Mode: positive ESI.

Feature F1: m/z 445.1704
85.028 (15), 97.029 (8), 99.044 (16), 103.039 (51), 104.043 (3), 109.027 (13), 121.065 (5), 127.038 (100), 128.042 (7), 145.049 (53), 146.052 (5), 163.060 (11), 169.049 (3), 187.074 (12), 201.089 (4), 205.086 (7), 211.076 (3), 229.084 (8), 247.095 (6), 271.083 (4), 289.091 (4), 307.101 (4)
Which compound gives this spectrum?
Likely formula C20H28O11 ([M+H]+, ion C20H29O11+). Likely class: Saccharolipids. Confidence 1.00. Elutes at 212 s.
Peak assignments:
  85.028 C4H5O2+
  97.029 C5H5O2+
  99.044 C5H7O2+
  103.039 C4H7O3+
  109.027 C6H5O2+
  121.065 C8H9O+
  127.038 C6H7O3+
  145.049 C6H9O4+
  163.060 C6H11O5+
  187.074 C12H11O2+
  205.086 C12H13O3+
  229.084 C14H13O3+
  247.095 C14H15O4+ (loss of C6H14O7)
Candidates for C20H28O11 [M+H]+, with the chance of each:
  CC(O)(CC(=O)O)CC(=O)OCC1OC(OCCc2ccc(O)cc2)C(O)C(O)C1O (in silico), p=21%
  CC(O)(CC(=O)O)CC(=O)OCC1OC(Oc2ccc(CCO)cc2)C(O)C(O)C1O, p=4%
  not listed, p=75%

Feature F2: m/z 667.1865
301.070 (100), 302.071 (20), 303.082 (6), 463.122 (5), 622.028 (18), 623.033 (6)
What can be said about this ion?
Composition C30H35O17+; not identified further. Likely class: Flavonoids. Confidence 0.98. Elutes at 238 s.
Peak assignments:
  301.070 C16H13O6+
  463.122 C22H23O11+

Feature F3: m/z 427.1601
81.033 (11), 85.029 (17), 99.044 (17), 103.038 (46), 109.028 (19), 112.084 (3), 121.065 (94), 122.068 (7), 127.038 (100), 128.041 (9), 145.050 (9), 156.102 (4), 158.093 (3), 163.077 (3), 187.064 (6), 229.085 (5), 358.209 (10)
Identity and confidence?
Composition C20H27O10+; not identified further. Confidence 1.00. Elutes at 211 s.
Peak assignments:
  81.033 C5H5O+
  85.029 C4H5O2+
  99.044 C5H7O2+
  103.038 C4H7O3+
  109.028 C6H5O2+
  121.065 C8H9O+
  127.038 C6H7O3+
  145.050 C6H9O4+
  229.085 C14H13O3+ (loss of C6H14O7)
Candidates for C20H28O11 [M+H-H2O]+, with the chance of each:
  CC(O)(CC(=O)O)CC(=O)OCC1OC(Oc2ccc(CCO)cc2)C(O)C(O)C1O, p=21%
  not listed, p=79%

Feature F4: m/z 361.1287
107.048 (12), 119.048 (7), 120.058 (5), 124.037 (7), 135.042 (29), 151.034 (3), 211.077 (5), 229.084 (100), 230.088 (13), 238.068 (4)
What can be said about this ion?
Composition C19H21O7+; not identified further. Confidence 0.94. Elutes at 238 s.
Peak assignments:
  107.048 C7H7O+
  119.048 C8H7O+
  229.084 C14H13O3+ (loss of C5H8O4)

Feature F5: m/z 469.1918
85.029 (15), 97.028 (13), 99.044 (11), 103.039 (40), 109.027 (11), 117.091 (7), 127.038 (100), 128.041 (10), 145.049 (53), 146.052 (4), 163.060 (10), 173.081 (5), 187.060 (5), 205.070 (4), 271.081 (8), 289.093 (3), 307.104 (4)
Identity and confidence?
Likely formula C19H32O13 ([M+H]+, ion C19H33O13+). Likely class: Saccharolipids. Confidence 0.94. Elutes at 204 s.
Peak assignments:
  85.029 C4H5O2+
  97.028 C5H5O2+
  99.044 C5H7O2+
  103.039 C4H7O3+
  117.091 C6H13O2+
  127.038 C6H7O3+
  145.049 C6H9O4+
  163.060 C6H11O5+
  187.060 C8H11O5+
  205.070 C8H13O6+

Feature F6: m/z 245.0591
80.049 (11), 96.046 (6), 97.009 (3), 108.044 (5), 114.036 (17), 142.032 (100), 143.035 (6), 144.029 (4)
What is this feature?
Likely formula C9H12N2O4S ([M+H]+, ion C9H13N2O4S+). Likely class: Carboxylic acids and derivatives. Confidence 0.99. Elutes at 59 s.
Peak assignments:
  80.049 C5H6N+ (loss of C4H7NO4S)
  108.044 C6H6NO+ (loss of C3H7NO3S)
  114.036 C5H8NS+ (loss of C4H5NO4)
  142.032 C6H8NOS+ (loss of C3H5NO3)
  144.029 C5H6NO4+ (loss of C4H7NS)
Candidates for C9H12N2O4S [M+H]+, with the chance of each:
  O=C(O)CNC(=O)C1CSC2CCC(=O)N21 (in silico), p=10%
  O=C(O)CNC(=O)C12CCC(=O)N1CCS2 (in silico), p=5%
  not listed, p=85%

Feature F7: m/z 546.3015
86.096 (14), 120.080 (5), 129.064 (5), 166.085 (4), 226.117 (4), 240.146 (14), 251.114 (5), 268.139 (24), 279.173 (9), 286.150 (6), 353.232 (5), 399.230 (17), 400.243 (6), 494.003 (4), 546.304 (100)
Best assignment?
Likely formula C26H39N7O6 ([M+H]+, ion C26H40N7O6+). Likely class: Polypeptides. Confidence 0.95. Elutes at 230 s.
Peak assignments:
  86.096 C5H12N+
  120.080 C8H10N+
  166.085 C9H12NO2+
  268.139 C11H18N5O3+
  279.173 C20H23O+
  286.150 C11H20N5O4+
  399.230 C24H27N6+ (loss of C2H13NO6)
  546.304 C26H40N7O6+ (precursor)
Candidates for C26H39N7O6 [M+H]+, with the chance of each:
  CC(C)CC(NC(=O)C(CCCNC(=N)N)NC(=O)C1CCC(=O)N1)C(=O)NC(Cc1ccccc1)C(=O)O (in silico), p=9%
  CCC(C)C(NC(=O)C(CCCNC(=N)N)NC(=O)C1CCC(=O)N1)C(=O)NC(Cc1ccccc1)C(=O)O (in silico), p=8%
  not listed, p=83%

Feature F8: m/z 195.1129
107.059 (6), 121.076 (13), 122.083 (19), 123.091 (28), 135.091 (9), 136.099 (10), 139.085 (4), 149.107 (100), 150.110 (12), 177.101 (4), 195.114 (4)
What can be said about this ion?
Likely formula C10H14N2O2 ([M+H]+, ion C10H15N2O2+). Likely class: Diazines. Confidence 0.96. Elutes at 192 s.
Peak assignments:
  107.059 C6H7N2+ (loss of C4H8O2)
  121.076 C7H9N2+ (loss of C3H6O2)
  122.083 C7H10N2+•
  123.091 C7H11N2+ (loss of C3H4O2)
  135.091 C8H11N2+ (loss of C2H4O2)
  139.085 C7H11N2O+ (loss of C3H4O)
  149.107 C9H13N2+ (loss of CH2O2)
  195.114 C10H15N2O2+ (precursor)
Candidates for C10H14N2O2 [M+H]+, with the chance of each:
  4-(5,6-dimethylpyrazin-2-yl)butanoic acid, Cc1ncc(CCCC(=O)O)nc1C, p=10%
  Cc1cnc(C)c(CCCC(=O)O)n1 (in silico), p=7%
  Cc1cnc(CCCC(=O)O)c(C)n1 (in silico), p=4%
  not listed, p=79%

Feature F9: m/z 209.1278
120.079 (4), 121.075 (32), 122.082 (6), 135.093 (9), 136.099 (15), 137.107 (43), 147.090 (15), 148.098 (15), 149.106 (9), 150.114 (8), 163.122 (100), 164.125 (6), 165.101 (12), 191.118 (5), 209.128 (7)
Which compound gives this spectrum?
Composition C11H17N2O2+; not identified further. Confidence 0.99. Elutes at 229 s.
Peak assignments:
  121.075 C7H9N2+ (loss of C4H8O2)
  136.099 C8H12N2+•
  137.107 C8H13N2+ (loss of C3H4O2)
  147.090 C9H11N2+ (loss of C2H6O2)
  148.098 C9H12N2+•
  149.106 C9H13N2+ (loss of C2H4O2)
  163.122 C10H15N2+ (loss of CH2O2)
  165.101 C9H13N2O+ (loss of C2H4O)
  191.118 C11H15N2O+ (loss of H2O)
  209.128 C11H17N2O2+ (precursor)

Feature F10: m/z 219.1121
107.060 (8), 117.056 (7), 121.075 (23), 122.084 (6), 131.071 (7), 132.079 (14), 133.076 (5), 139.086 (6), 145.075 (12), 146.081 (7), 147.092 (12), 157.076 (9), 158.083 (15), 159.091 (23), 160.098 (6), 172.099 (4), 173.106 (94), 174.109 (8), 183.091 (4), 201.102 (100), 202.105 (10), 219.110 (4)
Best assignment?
Likely formula C12H14N2O2 ([M+H]+, ion C12H15N2O2+). Confidence 0.99. Elutes at 220 s.
Peak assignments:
  107.060 C6H7N2+ (loss of C6H8O2)
  121.075 C7H9N2+ (loss of C5H6O2)
  132.079 C9H10N+ (loss of C3H5NO2)
  133.076 C8H9N2+ (loss of C4H6O2)
  139.086 C7H11N2O+ (loss of C5H4O)
  145.075 C9H9N2+ (loss of C3H6O2)
  147.092 C9H11N2+ (loss of C3H4O2)
  157.076 C10H9N2+ (loss of C2H6O2)
  158.083 C10H10N2+•
  159.091 C10H11N2+ (loss of C2H4O2)
  173.106 C11H13N2+ (loss of CH2O2)
  201.102 C12H13N2O+ (loss of H2O)
  219.110 C12H15N2O2+ (precursor)
Candidates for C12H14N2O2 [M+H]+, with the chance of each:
  [5-[(3,6-dimethylpyrazin-2-yl)methyl]furan-2-yl]methanol, Cc1cnc(C)c(Cc2ccc(CO)o2)n1, p=6%
  [5-[(3,5-dimethylpyrazin-2-yl)methyl]furan-2-yl]methanol, Cc1cnc(Cc2ccc(CO)o2)c(C)n1, p=5%
  not listed, p=89%

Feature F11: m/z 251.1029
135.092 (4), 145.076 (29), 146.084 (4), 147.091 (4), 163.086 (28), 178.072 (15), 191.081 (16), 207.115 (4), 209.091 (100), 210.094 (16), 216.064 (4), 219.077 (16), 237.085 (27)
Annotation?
Likely formula C12H14N2O4 ([M+H]+, ion C12H15N2O4+). Confidence 1.00. Elutes at 200 s.
Peak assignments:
  135.092 C8H11N2+ (loss of C4H4O4)
  145.076 C9H9N2+ (loss of C3H6O4)
  163.086 C9H11N2O+ (loss of C3H4O3)
  178.072 C9H10N2O2+•
  191.081 C10H11N2O2+ (loss of C2H4O2)
  209.091 C10H13N2O3+ (loss of C2H2O)
  219.077 C11H11N2O3+ (loss of CH4O)
  237.085 C11H13N2O4+ (loss of CH2)
Candidates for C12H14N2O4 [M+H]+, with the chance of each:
  COC(=O)c1cc(N2CCCC2C(=O)O)ccn1, p=17%
  COC(=O)c1ccc(N2CCCC2C(=O)O)cn1 (in silico), p=13%
  not listed, p=70%

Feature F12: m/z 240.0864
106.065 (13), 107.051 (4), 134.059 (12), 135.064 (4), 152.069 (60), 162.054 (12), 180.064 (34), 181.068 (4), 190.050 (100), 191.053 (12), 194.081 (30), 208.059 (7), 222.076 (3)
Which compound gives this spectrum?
Likely formula C11H13NO5 ([M+H]+, ion C11H14NO5+). Confidence 0.98. Elutes at 188 s.
Peak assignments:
  106.065 C7H8N+ (loss of C4H6O5)
  134.059 C8H8NO+ (loss of C3H6O4)
  152.069 C8H10NO2+ (loss of C3H4O3)
  162.054 C9H8NO2+ (loss of C2H6O3)
  180.064 C9H10NO3+ (loss of C2H4O2)
  190.050 C10H8NO3+ (loss of CH6O2)
  194.081 C10H12NO3+ (loss of CH2O2)
  208.059 C10H10NO4+ (loss of CH4O)
Candidates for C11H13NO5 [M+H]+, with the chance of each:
  monocillinol B, C=C1OC2C=C(C(=O)OC)CC(O)C2NC1=O, p=29%
  not listed, p=71%

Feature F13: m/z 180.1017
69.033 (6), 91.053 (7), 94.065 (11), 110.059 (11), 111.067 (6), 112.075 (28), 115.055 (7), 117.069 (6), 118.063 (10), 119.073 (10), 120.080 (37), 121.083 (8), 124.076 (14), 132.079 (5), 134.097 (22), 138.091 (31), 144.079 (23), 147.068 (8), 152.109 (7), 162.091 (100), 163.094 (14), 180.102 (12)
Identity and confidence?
Likely formula C10H13NO2 ([M+H]+, ion C10H14NO2+). Confidence 0.96. Elutes at 192 s.
Peak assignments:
  69.033 C4H5O+ (loss of C6H9NO)
  91.053 C7H7+ (loss of C3H7NO2)
  94.065 C6H8N+ (loss of C4H6O2)
  110.059 C6H8NO+ (loss of C4H6O)
  112.075 C6H10NO+ (loss of C4H4O)
  117.069 C9H9+ (loss of CH5NO2)
  120.080 C8H10N+ (loss of C2H4O2)
  124.076 C7H10NO+ (loss of C3H4O)
  134.097 C9H12N+ (loss of CH2O2)
  138.091 C8H12NO+ (loss of C2H2O)
  144.079 C10H10N+ (loss of 2 H2O)
  162.091 C10H12NO+ (loss of H2O)
  180.102 C10H14NO2+ (precursor)

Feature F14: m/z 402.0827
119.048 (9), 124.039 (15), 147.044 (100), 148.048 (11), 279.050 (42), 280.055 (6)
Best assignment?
Likely formula C19H15NO9 ([M+H]+, ion C19H16NO9+). Likely class: Carboxylic acids and derivatives. Confidence 0.98. Elutes at 156 s.
Peak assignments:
  119.048 C8H7O+
  124.039 C6H6NO2+
  147.044 C9H7O2+
  279.050 C13H11O7+ (loss of C6H5NO2)
Candidates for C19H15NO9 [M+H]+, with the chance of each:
  O=C(C=Cc1ccc(O)cc1)OC(C(=O)O)C(OC(=O)c1cccnc1)C(=O)O (in silico), p=21%
  not listed, p=79%

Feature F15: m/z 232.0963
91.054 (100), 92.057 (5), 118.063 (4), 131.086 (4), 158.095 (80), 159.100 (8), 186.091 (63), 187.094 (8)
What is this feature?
Likely formula C13H13NO3 ([M+H]+, ion C13H14NO3+). Confidence 0.86. Elutes at 241 s.
Peak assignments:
  91.054 C7H7+ (loss of C6H7NO3)
  131.086 C10H11+ (loss of C3H3NO3)
  158.095 C11H12N+ (loss of C2H2O3)
  186.091 C12H12NO+ (loss of CH2O2)
Candidates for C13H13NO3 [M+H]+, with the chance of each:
  O=C(O)C(Cc1ccccc1)N1CC=CC1=O (in silico), p=9%
  O=C(O)C1CCC(=O)N1C=Cc1ccccc1 (in silico), p=4%
  1-benzyl-3-oxa-8-azabicyclo[3.2.1]octane-2,4-dione, O=C1OC(=O)C2(Cc3ccccc3)CCC1N2, p=4%
  not listed, p=83%

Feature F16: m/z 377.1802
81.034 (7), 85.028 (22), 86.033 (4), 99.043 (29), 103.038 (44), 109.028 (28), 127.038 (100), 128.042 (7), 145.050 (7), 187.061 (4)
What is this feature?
Composition C17H29O9+; not identified further. Confidence 0.93. Elutes at 233 s.
Peak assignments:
  81.034 C5H5O+
  85.028 C4H5O2+
  99.043 C5H7O2+
  103.038 C4H7O3+
  109.028 C6H5O2+
  127.038 C6H7O3+
  187.061 C8H11O5+ (loss of C9H18O4)
Candidates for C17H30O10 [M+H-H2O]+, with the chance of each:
  CCCC(C)OC1OC(COC(=O)CC(C)(O)CC(=O)O)C(O)C(O)C1O, p=11%
  not listed, p=89%

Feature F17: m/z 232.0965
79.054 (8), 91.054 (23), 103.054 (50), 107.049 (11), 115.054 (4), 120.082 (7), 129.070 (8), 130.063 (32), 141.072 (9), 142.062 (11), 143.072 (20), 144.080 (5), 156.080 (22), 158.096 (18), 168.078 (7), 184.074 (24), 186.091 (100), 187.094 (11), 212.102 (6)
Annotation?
Likely formula C13H13NO3 ([M+H]+, ion C13H14NO3+). Likely class: Carboxylic acids and derivatives. Confidence 0.92. Elutes at 218 s.
Peak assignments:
  79.054 C6H7+ (loss of C7H7NO3)
  91.054 C7H7+ (loss of C6H7NO3)
  103.054 C8H7+ (loss of C5H7NO3)
  107.049 C7H7O+ (loss of C6H7NO2)
  115.054 C9H7+ (loss of C4H7NO3)
  129.070 C10H9+ (loss of C3H5NO3)
  143.072 C10H9N+•
  144.080 C10H10N+ (loss of C3H4O3)
  156.080 C11H10N+ (loss of C2H4O3)
  158.096 C11H12N+ (loss of C2H2O3)
  184.074 C12H10NO+ (loss of CH4O2)
  186.091 C12H12NO+ (loss of CH2O2)
Candidates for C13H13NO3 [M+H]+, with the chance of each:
  2-(furan-2-ylamino)-3-phenylpropanoic acid, O=C(O)C(Cc1ccccc1)Nc1ccco1, p=14%
  O=C(O)C(Cc1ccccc1)N1CC=CC1=O (in silico), p=14%
  2-(but-3-ynoylamino)-3-phenylpropanoic acid, C#CCC(=O)NC(Cc1ccccc1)C(=O)O, p=3%
  not listed, p=69%

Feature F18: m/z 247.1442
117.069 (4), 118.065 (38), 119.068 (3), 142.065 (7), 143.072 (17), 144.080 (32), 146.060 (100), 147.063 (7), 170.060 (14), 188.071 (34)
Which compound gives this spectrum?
Composition C14H19N2O2+; not identified further. Likely class: Carboxylic acids and derivatives. Confidence 1.00. Elutes at 85 s.
Peak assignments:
  118.065 C8H8N+ (loss of C6H11NO2)
  142.065 C10H8N+ (loss of C4H11NO2)
  143.072 C10H9N+•
  144.080 C10H10N+ (loss of C4H9NO2)
  146.060 C9H8NO+ (loss of C5H11NO)
  170.060 C11H8NO+ (loss of C3H11NO)
  188.071 C11H10NO2+ (loss of C3H9N)

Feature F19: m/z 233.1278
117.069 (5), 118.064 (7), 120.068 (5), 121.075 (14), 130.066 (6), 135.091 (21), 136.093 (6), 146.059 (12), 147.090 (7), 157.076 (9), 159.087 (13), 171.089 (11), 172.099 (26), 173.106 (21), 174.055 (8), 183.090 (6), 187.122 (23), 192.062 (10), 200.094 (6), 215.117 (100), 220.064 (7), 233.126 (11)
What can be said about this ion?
Likely formula C13H16N2O2 ([M+H]+, ion C13H17N2O2+). Confidence 0.94. Elutes at 251 s.
Peak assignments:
  117.069 C9H9+ (loss of C4H8N2O2)
  118.064 C8H8N+ (loss of C5H9NO2)
  121.075 C7H9N2+ (loss of C6H8O2)
  135.091 C8H11N2+ (loss of C5H6O2)
  146.059 C9H8NO+ (loss of C4H9NO)
  147.090 C9H11N2+ (loss of C4H6O2)
  157.076 C10H9N2+ (loss of C3H8O2)
  172.099 C11H12N2+•
  173.106 C11H13N2+ (loss of C2H4O2)
  174.055 C10H8NO2+ (loss of C3H9N)
  183.090 C12H11N2+ (loss of CH6O2)
  187.122 C12H15N2+ (loss of CH2O2)
  215.117 C13H15N2O+ (loss of H2O)
  233.126 C13H17N2O2+ (precursor)
Candidates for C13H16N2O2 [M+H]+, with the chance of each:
  Cc1nc(C)c(Cc2ccc(CO)o2)nc1C (in silico), p=12%
  1-(furan-2-yl)-2-(3,5,6-trimethylpyrazin-2-yl)ethanol, Cc1nc(C)c(CC(O)c2ccco2)nc1C, p=4%
  not listed, p=84%

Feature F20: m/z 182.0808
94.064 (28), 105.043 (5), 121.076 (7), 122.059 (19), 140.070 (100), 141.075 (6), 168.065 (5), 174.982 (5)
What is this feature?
Likely formula C9H11NO3 ([M+H]+, ion C9H12NO3+). Likely class: Pyridines and derivatives. Confidence 0.99. Elutes at 179 s.
Peak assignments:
  94.064 C6H8N+ (loss of C3H4O3)
  122.059 C7H8NO+ (loss of C2H4O2)
  140.070 C7H10NO2+ (loss of C2H2O)
  168.065 C8H10NO3+ (loss of CH2)

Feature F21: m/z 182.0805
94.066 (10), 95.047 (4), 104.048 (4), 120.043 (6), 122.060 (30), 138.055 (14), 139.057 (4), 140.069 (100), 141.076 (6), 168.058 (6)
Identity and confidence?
Likely formula C9H11NO3 ([M+H]+, ion C9H12NO3+). Likely class: Pyridines and derivatives. Confidence 0.97. Elutes at 238 s.
Peak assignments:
  104.048 C7H6N+ (loss of C2H6O3)
  120.043 C7H6NO+ (loss of C2H6O2)
  122.060 C7H8NO+ (loss of C2H4O2)
  138.055 C7H8NO2+ (loss of C2H4O)
  140.069 C7H10NO2+ (loss of C2H2O)

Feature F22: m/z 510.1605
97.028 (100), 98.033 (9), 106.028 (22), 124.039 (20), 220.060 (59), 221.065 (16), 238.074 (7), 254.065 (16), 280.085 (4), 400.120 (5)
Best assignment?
Likely formula C23H27NO12 ([M+H]+, ion C23H28NO12+). Likely class: Organooxygen compounds. Confidence 0.97. Elutes at 156 s.
Peak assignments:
  97.028 C5H5O2+
  106.028 C6H4NO+
  124.039 C6H6NO2+
  220.060 C11H10NO4+
  254.065 C11H12NO6+
  400.120 C17H22NO10+ (loss of C6H6O2)
Candidates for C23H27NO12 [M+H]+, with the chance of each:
  O=C(OCC1(O)COC(OC2C(Oc3ccc(O)cc3)OC(CO)C(O)C2O)C1O)c1cccnc1 (in silico), p=22%
  not listed, p=78%

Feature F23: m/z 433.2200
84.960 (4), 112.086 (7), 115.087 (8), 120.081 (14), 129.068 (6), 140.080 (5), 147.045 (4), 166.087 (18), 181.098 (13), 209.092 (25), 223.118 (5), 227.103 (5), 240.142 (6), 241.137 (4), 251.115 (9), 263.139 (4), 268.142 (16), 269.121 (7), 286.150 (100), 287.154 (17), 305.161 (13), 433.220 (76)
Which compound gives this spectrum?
Likely formula C20H28N6O5 ([M+H]+, ion C20H29N6O5+). Likely class: Polypeptides. Confidence 0.97. Elutes at 175 s.
Peak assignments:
  112.086 C5H10N3+
  115.087 C5H11N2O+
  120.081 C8H10N+
  209.092 C10H13N2O3+
  223.118 C10H15N4O2+
  263.139 C14H19N2O3+ (loss of C6H10N4O2)
  286.150 C11H20N5O4+ (loss of C9H9NO)
  305.161 C15H21N4O3+ (loss of C5H8N2O2)
  433.220 C20H29N6O5+ (precursor)
Candidates, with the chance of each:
  N=C(N)NCCCC(NC(=O)C1CCC(=O)N1)C(=O)NC(Cc1ccccc1)C(=O)O as [M+H]+ (in silico), p=14%
  Glu-Arg-Phe, NC(N)=NCCCC(NC(=O)C(N)CCC(=O)O)C(=O)NC(Cc1ccccc1)C(=O)O as [M+H-H2O]+, p=4%
  not listed, p=82%

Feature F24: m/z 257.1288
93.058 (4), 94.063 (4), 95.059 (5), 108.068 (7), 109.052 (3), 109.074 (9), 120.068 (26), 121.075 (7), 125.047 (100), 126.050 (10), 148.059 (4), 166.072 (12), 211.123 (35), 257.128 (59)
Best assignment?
Composition C15H17N2O2+; not identified further. Likely class: Carboxylic acids and derivatives. Confidence 0.95. Elutes at 210 s.
Peak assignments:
  120.068 C7H8N2+•
  121.075 C7H9N2+ (loss of C8H8O2)
  125.047 C6H7NO2+•
  211.123 C14H15N2+ (loss of CH2O2)
  257.128 C15H17N2O2+ (precursor)

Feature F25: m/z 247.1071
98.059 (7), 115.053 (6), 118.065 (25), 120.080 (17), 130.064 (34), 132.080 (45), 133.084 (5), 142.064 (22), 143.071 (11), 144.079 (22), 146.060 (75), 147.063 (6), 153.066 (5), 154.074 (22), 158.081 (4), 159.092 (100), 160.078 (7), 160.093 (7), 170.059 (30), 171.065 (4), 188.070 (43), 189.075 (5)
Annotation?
Best ion formula, uncertain: C13H15N2O3+. Another ion of the same compound would help confirm this. Confidence 0.68. Elutes at 221 s.
Peak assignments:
  98.059 C5H8NO+ (loss of C8H7NO2)
  115.053 C9H7+ (loss of C4H8N2O3)
  118.065 C8H8N+ (loss of C5H7NO3)
  120.080 C8H10N+ (loss of C5H5NO3)
  130.064 C9H8N+ (loss of C4H7NO3)
  132.080 C9H10N+ (loss of C4H5NO3)
  142.064 C10H8N+ (loss of C3H7NO3)
  144.079 C10H10N+ (loss of C3H5NO3)
  146.060 C9H8NO+ (loss of C4H7NO2)
  153.066 C7H9N2O2+ (loss of C6H6O)
  154.074 C7H10N2O2+•
  159.092 C10H11N2+ (loss of C3H4O3)
  170.059 C11H8NO+ (loss of C2H7NO2)
  188.070 C11H10NO2+ (loss of C2H5NO)

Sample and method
Source given for the study: food metagenome
Instrument: maXis
Method: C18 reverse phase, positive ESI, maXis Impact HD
Material: food
Extract: ethanol-water
Data set: GFOP - Food - Plate1-26;28
Keywords: Food, Global FoodOmics, GFOP, Beverage
Repository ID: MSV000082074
